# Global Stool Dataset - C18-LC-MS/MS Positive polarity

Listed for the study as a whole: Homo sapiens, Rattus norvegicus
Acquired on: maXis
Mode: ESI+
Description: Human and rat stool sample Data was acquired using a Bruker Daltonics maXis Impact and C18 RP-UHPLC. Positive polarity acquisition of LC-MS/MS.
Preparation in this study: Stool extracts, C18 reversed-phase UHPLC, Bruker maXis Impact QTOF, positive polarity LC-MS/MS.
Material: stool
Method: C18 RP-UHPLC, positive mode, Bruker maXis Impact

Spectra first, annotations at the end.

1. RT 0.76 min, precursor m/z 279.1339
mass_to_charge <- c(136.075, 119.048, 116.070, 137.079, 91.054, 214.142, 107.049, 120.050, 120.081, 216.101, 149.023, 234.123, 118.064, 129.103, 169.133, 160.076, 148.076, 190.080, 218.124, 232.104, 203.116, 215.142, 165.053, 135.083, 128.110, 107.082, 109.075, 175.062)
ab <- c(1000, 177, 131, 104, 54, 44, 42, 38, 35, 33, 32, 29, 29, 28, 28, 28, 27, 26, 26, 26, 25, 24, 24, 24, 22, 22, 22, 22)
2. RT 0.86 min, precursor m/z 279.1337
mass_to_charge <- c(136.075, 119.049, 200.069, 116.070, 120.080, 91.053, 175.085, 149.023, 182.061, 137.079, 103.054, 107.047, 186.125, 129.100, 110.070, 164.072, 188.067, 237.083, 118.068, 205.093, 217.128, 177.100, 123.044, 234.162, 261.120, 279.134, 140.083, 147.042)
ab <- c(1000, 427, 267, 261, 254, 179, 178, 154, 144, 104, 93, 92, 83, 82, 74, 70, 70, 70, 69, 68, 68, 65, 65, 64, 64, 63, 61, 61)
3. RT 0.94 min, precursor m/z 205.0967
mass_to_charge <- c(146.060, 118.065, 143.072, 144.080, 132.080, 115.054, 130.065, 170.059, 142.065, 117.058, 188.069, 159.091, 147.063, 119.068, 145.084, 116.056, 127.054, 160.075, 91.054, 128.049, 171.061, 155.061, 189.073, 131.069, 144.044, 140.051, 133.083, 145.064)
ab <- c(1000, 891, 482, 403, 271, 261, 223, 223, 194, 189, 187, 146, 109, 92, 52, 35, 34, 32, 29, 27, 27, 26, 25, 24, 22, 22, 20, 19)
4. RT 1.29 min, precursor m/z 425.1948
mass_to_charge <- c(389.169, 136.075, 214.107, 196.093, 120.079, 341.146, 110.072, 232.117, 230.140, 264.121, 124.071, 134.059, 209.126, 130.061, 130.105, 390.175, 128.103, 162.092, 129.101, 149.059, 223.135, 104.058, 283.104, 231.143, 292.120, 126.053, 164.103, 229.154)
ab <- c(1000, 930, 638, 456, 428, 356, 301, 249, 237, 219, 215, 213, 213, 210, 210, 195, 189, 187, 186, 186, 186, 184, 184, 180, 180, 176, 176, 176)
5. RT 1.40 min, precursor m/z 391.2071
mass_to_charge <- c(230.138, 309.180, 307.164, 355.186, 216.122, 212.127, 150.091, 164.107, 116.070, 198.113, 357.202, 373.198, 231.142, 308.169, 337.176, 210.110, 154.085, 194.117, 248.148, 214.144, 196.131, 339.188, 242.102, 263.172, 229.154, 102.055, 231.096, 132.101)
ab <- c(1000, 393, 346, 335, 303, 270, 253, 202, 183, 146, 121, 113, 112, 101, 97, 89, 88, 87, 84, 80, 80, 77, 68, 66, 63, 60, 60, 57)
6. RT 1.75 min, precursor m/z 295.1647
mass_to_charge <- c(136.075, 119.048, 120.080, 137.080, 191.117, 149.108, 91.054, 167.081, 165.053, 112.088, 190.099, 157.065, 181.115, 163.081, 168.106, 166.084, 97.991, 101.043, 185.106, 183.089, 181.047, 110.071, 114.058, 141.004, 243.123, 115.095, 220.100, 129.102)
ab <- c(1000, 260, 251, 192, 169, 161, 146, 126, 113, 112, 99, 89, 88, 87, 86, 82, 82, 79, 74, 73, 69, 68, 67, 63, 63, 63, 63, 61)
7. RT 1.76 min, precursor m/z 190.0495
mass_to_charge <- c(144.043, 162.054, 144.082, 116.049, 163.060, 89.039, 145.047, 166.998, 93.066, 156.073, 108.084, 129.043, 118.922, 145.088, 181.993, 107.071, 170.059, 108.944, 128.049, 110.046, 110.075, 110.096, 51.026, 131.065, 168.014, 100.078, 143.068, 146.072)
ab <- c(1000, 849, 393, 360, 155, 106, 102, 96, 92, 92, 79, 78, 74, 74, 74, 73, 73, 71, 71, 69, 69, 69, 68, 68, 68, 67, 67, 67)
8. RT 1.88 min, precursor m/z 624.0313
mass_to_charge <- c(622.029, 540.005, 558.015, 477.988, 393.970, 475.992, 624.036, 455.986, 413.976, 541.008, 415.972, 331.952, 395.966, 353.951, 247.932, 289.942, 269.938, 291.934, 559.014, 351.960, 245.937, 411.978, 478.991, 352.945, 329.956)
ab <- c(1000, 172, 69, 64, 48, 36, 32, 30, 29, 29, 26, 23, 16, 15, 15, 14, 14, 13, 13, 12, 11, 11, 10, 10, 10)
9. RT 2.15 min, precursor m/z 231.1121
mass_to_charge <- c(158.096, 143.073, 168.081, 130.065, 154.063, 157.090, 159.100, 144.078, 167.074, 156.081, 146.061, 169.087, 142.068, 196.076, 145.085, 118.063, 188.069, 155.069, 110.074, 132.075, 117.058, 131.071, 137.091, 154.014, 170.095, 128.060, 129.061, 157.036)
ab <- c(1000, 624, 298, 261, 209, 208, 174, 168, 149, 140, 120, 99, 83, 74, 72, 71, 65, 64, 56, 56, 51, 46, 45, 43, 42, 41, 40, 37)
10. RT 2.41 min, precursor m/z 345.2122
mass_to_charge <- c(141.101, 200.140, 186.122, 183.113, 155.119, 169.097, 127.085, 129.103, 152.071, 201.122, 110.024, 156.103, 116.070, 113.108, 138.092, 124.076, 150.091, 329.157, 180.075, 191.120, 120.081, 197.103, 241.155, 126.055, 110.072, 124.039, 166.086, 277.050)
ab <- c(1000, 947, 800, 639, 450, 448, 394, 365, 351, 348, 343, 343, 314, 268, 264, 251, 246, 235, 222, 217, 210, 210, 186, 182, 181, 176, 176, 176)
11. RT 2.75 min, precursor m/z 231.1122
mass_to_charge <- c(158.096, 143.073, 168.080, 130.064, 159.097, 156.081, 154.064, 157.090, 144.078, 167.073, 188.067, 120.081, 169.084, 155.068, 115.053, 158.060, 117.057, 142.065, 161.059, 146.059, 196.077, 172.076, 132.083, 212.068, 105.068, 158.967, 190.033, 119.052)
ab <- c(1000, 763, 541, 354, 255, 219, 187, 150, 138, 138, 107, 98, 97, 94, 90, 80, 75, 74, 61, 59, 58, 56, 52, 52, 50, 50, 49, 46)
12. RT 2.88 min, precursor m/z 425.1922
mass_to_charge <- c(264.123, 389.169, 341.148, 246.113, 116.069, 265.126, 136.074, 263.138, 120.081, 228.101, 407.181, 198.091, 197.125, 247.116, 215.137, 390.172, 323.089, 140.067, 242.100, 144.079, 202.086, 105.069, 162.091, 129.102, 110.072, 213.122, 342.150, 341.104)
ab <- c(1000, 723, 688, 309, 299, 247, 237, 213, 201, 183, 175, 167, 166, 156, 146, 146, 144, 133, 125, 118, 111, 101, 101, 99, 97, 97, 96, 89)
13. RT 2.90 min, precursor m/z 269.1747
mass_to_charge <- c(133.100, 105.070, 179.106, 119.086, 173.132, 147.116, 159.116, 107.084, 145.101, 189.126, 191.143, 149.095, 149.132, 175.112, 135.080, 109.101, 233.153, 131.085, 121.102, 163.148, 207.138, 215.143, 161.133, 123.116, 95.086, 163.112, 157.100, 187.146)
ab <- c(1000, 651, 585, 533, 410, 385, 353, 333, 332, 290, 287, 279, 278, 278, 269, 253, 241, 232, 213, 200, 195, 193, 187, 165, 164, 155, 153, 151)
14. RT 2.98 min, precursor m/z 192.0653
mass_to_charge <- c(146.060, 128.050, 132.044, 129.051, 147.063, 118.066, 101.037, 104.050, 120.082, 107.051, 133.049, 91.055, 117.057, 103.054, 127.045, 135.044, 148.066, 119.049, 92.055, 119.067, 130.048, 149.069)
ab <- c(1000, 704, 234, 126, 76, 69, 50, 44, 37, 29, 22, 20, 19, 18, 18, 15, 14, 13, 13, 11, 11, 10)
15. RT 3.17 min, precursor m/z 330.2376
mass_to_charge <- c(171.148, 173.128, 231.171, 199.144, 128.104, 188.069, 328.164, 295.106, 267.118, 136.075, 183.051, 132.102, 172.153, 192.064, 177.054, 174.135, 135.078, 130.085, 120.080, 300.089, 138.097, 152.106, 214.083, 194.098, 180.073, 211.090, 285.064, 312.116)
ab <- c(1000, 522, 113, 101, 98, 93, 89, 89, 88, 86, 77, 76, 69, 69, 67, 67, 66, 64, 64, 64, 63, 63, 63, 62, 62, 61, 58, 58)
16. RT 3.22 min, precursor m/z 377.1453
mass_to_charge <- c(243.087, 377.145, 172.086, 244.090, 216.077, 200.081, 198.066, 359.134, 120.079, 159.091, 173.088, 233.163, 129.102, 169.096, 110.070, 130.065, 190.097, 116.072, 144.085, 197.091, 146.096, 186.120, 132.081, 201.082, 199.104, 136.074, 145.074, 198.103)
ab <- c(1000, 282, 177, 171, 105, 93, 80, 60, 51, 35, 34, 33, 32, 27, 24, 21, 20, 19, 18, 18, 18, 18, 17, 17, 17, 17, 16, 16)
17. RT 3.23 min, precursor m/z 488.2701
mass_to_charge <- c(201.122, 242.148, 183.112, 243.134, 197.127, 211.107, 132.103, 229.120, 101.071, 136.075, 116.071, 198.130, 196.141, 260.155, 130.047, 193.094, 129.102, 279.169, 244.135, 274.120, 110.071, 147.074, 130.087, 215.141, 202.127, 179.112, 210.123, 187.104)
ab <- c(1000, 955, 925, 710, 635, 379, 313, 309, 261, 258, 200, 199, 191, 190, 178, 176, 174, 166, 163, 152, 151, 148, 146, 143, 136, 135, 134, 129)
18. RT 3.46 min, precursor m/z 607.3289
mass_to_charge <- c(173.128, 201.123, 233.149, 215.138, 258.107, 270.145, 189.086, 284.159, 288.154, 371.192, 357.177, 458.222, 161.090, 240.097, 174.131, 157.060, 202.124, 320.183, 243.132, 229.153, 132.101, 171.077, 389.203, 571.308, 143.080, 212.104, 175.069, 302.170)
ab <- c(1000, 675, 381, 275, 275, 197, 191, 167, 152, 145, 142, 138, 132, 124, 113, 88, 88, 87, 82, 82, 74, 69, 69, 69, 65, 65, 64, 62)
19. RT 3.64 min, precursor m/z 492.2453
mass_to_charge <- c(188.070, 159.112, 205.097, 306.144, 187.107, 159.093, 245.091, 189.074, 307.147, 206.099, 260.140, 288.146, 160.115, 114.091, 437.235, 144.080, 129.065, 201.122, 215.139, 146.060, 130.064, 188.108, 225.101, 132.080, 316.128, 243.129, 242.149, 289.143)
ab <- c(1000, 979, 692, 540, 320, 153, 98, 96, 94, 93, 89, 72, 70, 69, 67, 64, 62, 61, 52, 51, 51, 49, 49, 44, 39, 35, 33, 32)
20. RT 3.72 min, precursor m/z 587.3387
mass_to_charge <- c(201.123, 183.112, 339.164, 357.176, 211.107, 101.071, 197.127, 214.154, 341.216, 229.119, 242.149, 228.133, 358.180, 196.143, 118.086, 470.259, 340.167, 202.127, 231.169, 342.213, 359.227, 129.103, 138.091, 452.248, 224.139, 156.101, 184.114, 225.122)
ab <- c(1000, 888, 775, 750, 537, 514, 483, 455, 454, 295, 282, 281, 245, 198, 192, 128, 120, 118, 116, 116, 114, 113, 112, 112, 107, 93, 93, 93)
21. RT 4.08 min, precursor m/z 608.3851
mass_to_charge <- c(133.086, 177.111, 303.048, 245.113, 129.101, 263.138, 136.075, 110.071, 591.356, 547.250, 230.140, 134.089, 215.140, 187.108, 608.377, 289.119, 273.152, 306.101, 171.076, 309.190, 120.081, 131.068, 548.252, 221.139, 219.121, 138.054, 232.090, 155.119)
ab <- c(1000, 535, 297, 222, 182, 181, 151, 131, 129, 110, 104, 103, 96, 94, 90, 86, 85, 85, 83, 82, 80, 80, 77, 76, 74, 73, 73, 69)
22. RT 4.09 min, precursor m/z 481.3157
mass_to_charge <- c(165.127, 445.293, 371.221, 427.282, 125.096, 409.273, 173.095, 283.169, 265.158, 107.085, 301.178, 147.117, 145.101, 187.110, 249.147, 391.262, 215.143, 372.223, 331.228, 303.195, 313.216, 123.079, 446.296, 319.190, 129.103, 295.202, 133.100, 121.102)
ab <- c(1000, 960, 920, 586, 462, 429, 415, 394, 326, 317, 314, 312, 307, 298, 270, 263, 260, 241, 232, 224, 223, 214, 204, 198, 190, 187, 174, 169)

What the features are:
1 (279.1339): [M+H]+ of C14H18N2O4: tyrosyl-proline, NC(Cc1ccc(O)cc1)C(=O)N1CCCC1C(=O)O, or an isomer much like it. Likely class: Carboxylic acids and derivatives.
Ranked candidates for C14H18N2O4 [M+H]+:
  0.91 tyrosyl-proline, NC(Cc1ccc(O)cc1)C(=O)N1CCCC1C(=O)O
  0.09 other
Peaks:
  136.075 C8H10NO+
  119.048 C8H7O+
  116.070 C5H10NO2+
  107.049 C7H7O+
  91.054 C7H7+
2 (279.1337): Ion C14H19N2O4+, likely [M+H]+ of C14H18N2O4; structure open. Likely class: Carboxylic acids and derivatives.
Peaks:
  279.134 C14H19N2O4+ (precursor)
  200.069 C12H10NO2+ (loss of C2H9NO2)
  182.061 C12H8NO+ (loss of C2H11NO3)
  149.023 C8H5O3+
  136.075 C8H10NO+
  123.044 C7H7O2+
  120.080 C8H10N+
  119.049 C8H7O+
  116.070 C5H10NO2+
  103.054 C8H7+
  91.053 C7H7+
3 (205.0967): [M+H]+ of Tryptophan (C11H12N2O2); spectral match. c1cccc2[nH]cc(CC(N)C(=O)O)c12. Compound class: Indoles and derivatives.
Peaks:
  188.069 C11H10NO2+ (loss of NH3)
  170.059 C11H8NO+ (loss of H2O + NH3)
  159.091 C10H11N2+ tryptophan immonium
  146.060 C9H8NO+ (loss of C2H5NO)
  144.080 C10H10N+ (loss of CH3NO2)
  143.072 C10H9N+•
  142.065 C10H8N+ (loss of CH5NO2)
  132.080 C9H10N+ (loss of C2H3NO2)
  130.065 C9H8N+ indolylmethyl (quinolinium)
  127.054 C10H7+ (loss of CH6N2O2)
  118.065 C8H8N+ (loss of C3H5NO2)
  117.058 C8H7N+•
  115.054 C9H7+ (loss of C2H6N2O2)
  91.054 C7H7+
4 (425.1948): No confident match or formula.
5 (391.2071): Ion C17H31N2O8+, likely [M+H]+ of C17H30N2O8; structure open. Likely class: Carboxylic acids and derivatives.
Ranked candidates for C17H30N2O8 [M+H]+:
  0.12 CC(C)CC(NCC(=O)C(O)C(O)C(O)CO)C(=O)N1CCCC1C(=O)O (in silico)
  0.04 CCC(C)C(NCC(=O)C(O)C(O)C(O)CO)C(=O)N1CCCC1C(=O)O (in silico)
  0.84 other
Peaks:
  373.198 C17H29N2O7+ (loss of H2O)
  355.186 C17H27N2O6+ (loss of 2 H2O)
  337.176 C17H25N2O5+ (loss of 3 H2O)
  309.180 C16H25N2O4+ (loss of CH6O4)
  307.164 C16H23N2O4+ (loss of CH8O4)
  248.148 C11H22NO5+
  242.102 C11H16NO5+
  231.096 C9H15N2O5+
  230.138 C11H20NO4+
  229.154 C11H21N2O3+
  216.122 C10H18NO4+
  214.144 C11H20NO3+
  212.127 C11H18NO3+
  194.117 C11H16NO2+
  164.107 C10H14NO+
  150.091 C9H12NO+
  132.101 C6H14NO2+
  116.070 C5H10NO2+
  102.055 C4H8NO2+
6 (295.1647): Ion C15H23N2O4+, likely [M+H]+ of C15H22N2O4; structure open. Likely class: Carboxylic acids and derivatives.
Ranked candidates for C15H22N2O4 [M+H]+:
  0.30 2-(6-aminohexanoylamino)-3-(4-hydroxyphenyl)propanoic acid, NCCCCCC(=O)NC(Cc1ccc(O)cc1)C(=O)O
  0.12 H-Leu-Tyr-OH, CC(C)CC(N)C(=O)NC(Cc1ccc(O)cc1)C(=O)O
  0.07 H-Tyr-Ile-OH, CCC(C)C(NC(=O)C(N)Cc1ccc(O)cc1)C(=O)O
  0.05 H-Tyr-Leu-OH, CC(C)CC(NC(=O)C(N)Cc1ccc(O)cc1)C(=O)O
  0.05 2-(5-aminohexanoylamino)-3-(4-hydroxyphenyl)propanoic acid, CC(N)CCCC(=O)NC(Cc1ccc(O)cc1)C(=O)O
  0.41 other
Peaks:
  191.117 C11H15N2O+
  185.106 C12H13N2+
  167.081 C8H11N2O2+
  157.065 C11H9O+
  136.075 C8H10NO+
  129.102 C6H13N2O+
  120.080 C8H10N+
  91.054 C7H7+
7 (190.0495): Ion C10H8NO3+, likely [M+H]+ of C10H7NO3; structure open.
Ranked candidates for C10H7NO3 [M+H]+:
  0.38 Kynurenic acid, O=C(O)c1cc(=O)c2ccccc2[nH]1
  0.04 8-hydroxy-2-quinolinecarboxylic acid, O=C(O)c1ccc2cccc(O)c2n1
  0.03 O=Cc1ccnc2c(O)c(O)ccc12 (in silico)
  0.55 other
Peaks:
  162.054 C9H8NO2+ (loss of CO)
  144.043 C9H6NO+ (loss of CH2O2)
  128.049 C9H6N+ (loss of CH2O3)
  116.049 C8H6N+ (loss of C2H2O3)
  89.039 C7H5+
8 (624.0313): No confident match or formula.
9 (231.1121): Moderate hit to Tetrahydroharman-3-carboxylic acid, CC1NC(C(=O)O)Cc2c1[nH]c1ccccc21; C13H14N2O2 as [M+H]+. The formula is firmer than the structure. Belongs to Alkaloids and derivatives > Harmala alkaloids.
Peaks:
  196.076 C13H10NO+ (loss of H2O + NH3)
  188.069 C11H10NO2+ (loss of C2H5N)
  170.095 C12H12N+ (loss of CH3NO2)
  168.081 C12H10N+ (loss of CH5NO2)
  167.074 C12H9N+•
  158.096 C11H12N+ (loss of C2H3NO2)
  156.081 C11H10N+ (loss of C2H5NO2)
  143.073 C10H9N+•
  130.065 C9H8N+
10 (345.2122): Ion C15H29N4O5+, likely [M+H]+ of C15H28N4O5; structure open.
Peaks:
  241.155 C12H21N2O3+
  201.122 C9H17N2O3+
  197.103 C8H13N4O2+
  186.122 C8H16N3O2+
  183.113 C9H15N2O2+
  180.075 C8H10N3O2+
  169.097 C8H13N2O2+
  166.086 C9H12NO2+
  152.071 C8H10NO2+
  150.091 C9H12NO+
  141.101 C7H13N2O+
  138.092 C8H12NO+
  129.103 C6H13N2O+
  126.055 C6H8NO2+
  124.076 C7H10NO+
  124.039 C6H6NO2+
  120.081 C8H10N+
  116.070 C5H10NO2+
  110.024 C5H4NO2+
11 (231.1122): Tentative: Tetrahydroharman-3-carboxylic acid (C13H14N2O2, [M+H]+), CC1NC(C(=O)O)Cc2c1[nH]c1ccccc21, or a close isomer. Compound class: Alkaloids and derivatives > Harmala alkaloids.
Peaks:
  168.080 C12H10N+ (loss of CH5NO2)
  167.073 C12H9N+•
  158.096 C11H12N+ (loss of C2H3NO2)
  156.081 C11H10N+ (loss of C2H5NO2)
  154.064 C11H8N+ (loss of C2H7NO2)
  146.059 C9H8NO+ (loss of C4H7NO)
  143.073 C10H9N+•
  142.065 C10H8N+ (loss of C3H7NO2)
  130.064 C9H8N+
  115.053 C9H7+
12 (425.1922): Ion C20H29N2O8+, likely [M+H]+ of C20H28N2O8; structure open. Likely class: Carboxylic acids and derivatives.
Ranked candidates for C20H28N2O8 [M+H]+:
  0.19 O=C(CNC(Cc1ccccc1)C(=O)N1CCCC1C(=O)O)C(O)C(O)C(O)CO (in silico)
  0.04 O=C(O)C1CCCN1C(=O)C(Cc1ccccc1)NCC1(O)OC(CO)C(O)C1O (in silico)
  0.77 other
Peaks:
  407.181 C20H27N2O7+ (loss of H2O)
  389.169 C20H25N2O6+ (loss of 2 H2O)
  341.148 C19H21N2O4+ (loss of CH8O4)
  264.123 C14H18NO4+
  263.138 C14H19N2O3+
  247.116 C11H19O6+
  246.113 C14H16NO3+
  242.100 C11H16NO5+
  228.101 C14H14NO2+
  213.122 C10H17N2O3+
  202.086 C12H12NO2+
  198.091 C13H12NO+
  162.091 C10H12NO+
  129.102 C6H13N2O+
  120.081 C8H10N+
  116.069 C5H10NO2+
  105.069 C8H9+
13 (269.1747): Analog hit: artemisinin | CC1CCC2C(C)C(=O)OC3OC4(C)CCC1C32OO4 | [M+H]+ | delta -13.9793 | +H2 -O. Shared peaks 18, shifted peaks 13. So [M+H]+ of C15H24O4. The link is tentative.
Peaks:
  233.153 C15H21O2+ (loss of 2 H2O)
  215.143 C15H19O+ (loss of 3 H2O)
  191.143 C13H19O+ (loss of C2H6O3)
  187.146 C14H19+ (loss of CH6O4)
  179.106 C11H15O2+ (loss of C4H10O2)
  175.112 C12H15O+ (loss of C3H10O3)
  173.132 C13H17+ (loss of C2H8O4)
  163.148 C12H19+
  163.112 C11H15O+
  159.116 C12H15+
  149.132 C11H17+
  149.095 C10H13O+
  147.116 C11H15+
  145.101 C11H13+
  135.080 C9H11O+
  133.100 C10H13+
  131.085 C10H11+
  121.102 C9H13+
  119.086 C9H11+
  109.101 C8H13+
  107.084 C8H11+
  105.070 C8H9+
14 (192.0653): (2-oxo-2,3-dihydro-1H-indol-3-yl)acetic acid, C10H9NO3, [M+H]+, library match (level 2). SMILES C1(O)=Nc2ccccc2C1CC(=O)O The isomer 2-oxo-1,2,3,4-tetrahydroquinoline-4-carboxylic acid (O=C1CC(C(=O)O)c2ccccc2N1) fits about as well. (Indoles and derivatives).
Peaks:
  146.060 C9H8NO+ (loss of CH2O2)
  132.044 C8H6NO+ (loss of C2H4O2)
  128.050 C9H6N+ (loss of CH2O2 + H2O)
  104.050 C7H6N+ (loss of C3H4O3)
  101.037 C8H5+ (loss of C2H5NO3)
  91.055 C7H7+
15 (330.2376): The ion is C16H32N3O4+.
Ranked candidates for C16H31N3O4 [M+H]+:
  0.23 Val-Val-Ile, CCC(C)C(NC(=O)C(NC(=O)C(N)C(C)C)C(C)C)C(=O)O
  0.03 COC(=O)C(NC(=O)C(NC(=O)C(N)C(C)C)C(C)C)C(C)C
  0.74 other
Peaks:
  231.171 C14H21N3+•
  199.144 C10H19N2O2+
  177.054 C10H9O3+
  173.128 C8H17N2O2+
  171.148 C9H19N2O+
  152.106 C9H14NO+
  136.075 C8H10NO+
  132.102 C6H14NO2+
  130.085 C6H12NO2+
  120.080 C8H10N+
16 (377.1453): Riboflavin, Cc1cc2nc3c(=O)[nH]c(=O)nc-3n(CC(O)C(O)C(O)CO)c2cc1C; C17H20N4O6, [M+H]+. No standard was run. Likely class: Pteridines and derivatives. Confidence 0.92.
Ranked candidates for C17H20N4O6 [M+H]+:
  0.92 Riboflavin, Cc1cc2nc3c(=O)[nH]c(=O)nc-3n(CC(O)C(O)C(O)CO)c2cc1C
  0.08 other
Peaks:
  377.145 C17H21N4O6+ (precursor)
  359.134 C17H19N4O5+ (loss of H2O)
  216.077 C11H10N3O2+
  200.081 C11H10N3O+
  198.066 C11H8N3O+
  172.086 C10H10N3+
17 (488.2701): Ion C21H38N5O8+, likely [M+H]+ of C21H37N5O8; structure open.
Peaks:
  279.169 C15H23N2O3+
  243.134 C11H19N2O4+
  242.148 C11H20N3O3+
  229.120 C13H15N3O+•
  215.141 C13H17N3+•
  211.107 C10H15N2O3+
  210.123 C10H16N3O2+
  201.122 C9H17N2O3+
  197.127 C10H17N2O2+
  183.112 C9H15N2O2+
  136.075 C8H10NO+
  129.102 C6H13N2O+
  116.071 C5H10NO2+
  110.071 C5H8N3+
  101.071 C4H9N2O+
18 (607.3289): Ion C25H47N6O11+, likely [M+H]+ of C25H46N6O11; structure open. Likely class: Carboxylic acids and derivatives.
Peaks:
  571.308 C25H43N6O9+ (loss of 2 H2O)
  458.222 C19H32N5O8+
  302.170 C13H24N3O5+
  288.154 C12H22N3O5+
  284.159 C13H22N3O4+
  270.145 C12H20N3O4+
  258.107 C10H16N3O5+
  240.097 C10H14N3O4+
  215.138 C10H19N2O3+
  201.123 C9H17N2O3+
  189.086 C7H13N2O4+
  173.128 C8H17N2O2+
  171.077 C7H11N2O3+
  157.060 C6H9N2O3+
  132.101 C6H14NO2+
19 (492.2453): Ion C23H34N5O7+, likely [M+H]+ of C23H33N5O7; structure open.
Ranked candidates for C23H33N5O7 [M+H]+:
  0.18 CC(C)C(NC(=O)C(N)CO)C(=O)NC(C(=O)NC(Cc1c[nH]c2ccccc12)C(=O)O)C(C)O (in silico)
  0.82 other
Peaks:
  306.144 C15H20N3O4+
  288.146 C14H18N5O2+
  245.091 C13H13N2O3+
  225.101 C14H13N2O+
  215.139 C10H19N2O3+
  205.097 C11H13N2O2+
  188.070 C11H10NO2+
  187.107 C8H15N2O3+
  159.112 C7H15N2O2+
  146.060 C9H8NO+
  144.080 C10H10N+
  132.080 C9H10N+
  130.064 C9H8N+
  129.065 C5H9N2O2+
  114.091 C6H12NO+
20 (587.3387): Ion C26H47N6O9+, likely [M+H]+ of C26H46N6O9; structure open. Likely class: Carboxylic acids and derivatives.
Peaks:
  470.259 C21H36N5O7+
  452.248 C21H34N5O6+
  359.227 C16H31N4O5+
  357.176 C15H25N4O6+
  242.149 C11H20N3O3+
  231.169 C11H23N2O3+
  228.133 C10H18N3O3+
  225.122 C11H17N2O3+
  224.139 C11H18N3O2+
  214.154 C10H20N3O2+
  211.107 C10H15N2O3+
  201.123 C9H17N2O3+
  197.127 C8H15N5O+•
  196.143 C10H18N3O+
  183.112 C9H15N2O2+
  156.101 C8H14NO2+
  138.091 C8H12NO+
  129.103 C6H13N2O+
  118.086 C5H12NO2+
  101.071 C4H9N2O+
21 (608.3851): HO-PEG13-OH, OCCOCCOCCOCCOCCOCCOCCOCCOCCOCCOCCOCCOCCO; C26H54O14, [M+NH4]+. No standard was run. Likely class: Organooxygen compounds. Confidence 1.00.
Ranked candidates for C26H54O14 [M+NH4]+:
  1.00 HO-PEG13-OH, OCCOCCOCCOCCOCCOCCOCCOCCOCCOCCOCCOCCOCCO
  0.00 other
Peaks:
  608.377 C26H58NO14+ (precursor)
  591.356 C26H55O14+ (loss of NH3)
  309.190 C14H29O7+
  306.101 C8H20NO11+
  230.140 C11H20NO4+
  221.139 C10H21O5+
  219.121 C10H19O5+
  177.111 C8H17O4+
  133.086 C6H13O3+
22 (481.3157): Formula C27H44O7, ion [M+H]+. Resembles Ecdysterone (CC(O)(C(O)CCC(C)(C)O)C1CCC2(O)C3=C(CCC12C)C1(C)CC(O)C(O)CC1C(=O)C3) but not peak for peak; possibly an isomer. Ambiguous: CC(C)(O)CCC(O)C(C)(O)C1CCC2(O)C3=CC(=O)C4CC(O)C(O)CC4(C)C3CCC12C fits too.
Peaks:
  445.293 C27H41O5+ (loss of 2 H2O)
  427.282 C27H39O4+ (loss of 3 H2O)
  409.273 C27H37O3+ (loss of H8O4)
  331.228 C21H31O3+
  319.190 C19H27O4+
  303.195 C19H27O3+
  215.143 C15H19O+
  187.110 C13H15O+
  173.095 C12H13O+
  165.127 C11H17O+
  145.101 C11H13+
  133.100 C10H13+
  125.096 C8H13O+
  123.079 C8H11O+
  121.102 C9H13+
  107.085 C8H11+
